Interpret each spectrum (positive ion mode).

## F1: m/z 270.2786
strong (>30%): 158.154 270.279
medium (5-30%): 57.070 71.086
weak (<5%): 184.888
Ion C17H36NO+, likely [M+H]+ of C17H35NO; structure open. Retention 464 s.
Candidates for C17H35NO [M+H]+, with the chance of each: N,N-bis(2-ethylhexyl)formamide, CCCCC(CC)CN(C=O)CC(CC)CCCC, p=28%; N,N-dioctylformamide, CCCCCCCCN(C=O)CCCCCCCC, p=6%; N-octylnonanamide, CCCCCCCCNC(=O)CCCCCCCC, p=4%; not listed, p=62%
Peak assignments: 270.279 = C17H36NO+ (precursor); 158.154 = C9H20NO+; 71.086 = C5H11+; 57.070 = C4H9+

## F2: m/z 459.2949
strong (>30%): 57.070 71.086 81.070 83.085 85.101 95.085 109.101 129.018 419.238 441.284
Ion C24H43O8+, likely [M+H]+ of C24H42O8; structure open. Retention 451 s.
Peak assignments: 441.284 = C24H41O7+ (loss of H2O); 129.018 = C5H5O4+; 109.101 = C8H13+; 95.085 = C7H11+; 85.101 = C6H13+; 83.085 = C6H11+; 81.070 = C6H9+; 71.086 = C5H11+; 57.070 = C4H9+

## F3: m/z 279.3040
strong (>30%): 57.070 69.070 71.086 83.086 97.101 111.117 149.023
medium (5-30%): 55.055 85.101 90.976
Ion formula C20H39+; adduct and structure open. Retention 464 s.
Peak assignments: 111.117 = C8H15+; 97.101 = C7H13+; 85.101 = C6H13+; 83.086 = C6H11+; 71.086 = C5H11+; 69.070 = C5H9+; 57.070 = C4H9+; 55.055 = C4H7+

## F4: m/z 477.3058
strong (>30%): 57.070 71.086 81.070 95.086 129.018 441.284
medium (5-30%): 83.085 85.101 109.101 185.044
Ion formula C24H45O9+; adduct and structure open. Another ion of the same compound would help confirm this. Retention 456 s.
Peak assignments: 441.284 = C24H41O7+ (loss of 2 H2O); 185.044 = C8H9O5+; 129.018 = C5H5O4+; 109.101 = C8H13+; 95.086 = C7H11+; 85.101 = C6H13+; 83.085 = C6H11+; 81.070 = C6H9+; 71.086 = C5H11+; 57.070 = C4H9+

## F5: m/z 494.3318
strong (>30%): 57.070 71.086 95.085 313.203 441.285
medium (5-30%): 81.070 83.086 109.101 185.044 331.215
Ion C24H48NO9+, likely [M+NH4]+ of C24H44O9; structure open. Retention 448 s.
Peak assignments: 441.285 = C24H41O7+ (loss of 2 H2O + NH3); 185.044 = C8H9O5+; 109.101 = C8H13+; 95.085 = C7H11+; 83.086 = C6H11+; 81.070 = C6H9+; 71.086 = C5H11+; 57.070 = C4H9+

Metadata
Source given for the study: food metagenome
MS platform: maXis
Method: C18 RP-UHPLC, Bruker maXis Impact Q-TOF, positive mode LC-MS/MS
Material: food and beverage
Extract: ethanol
Project: Global Foodomics dataset 3500
Repository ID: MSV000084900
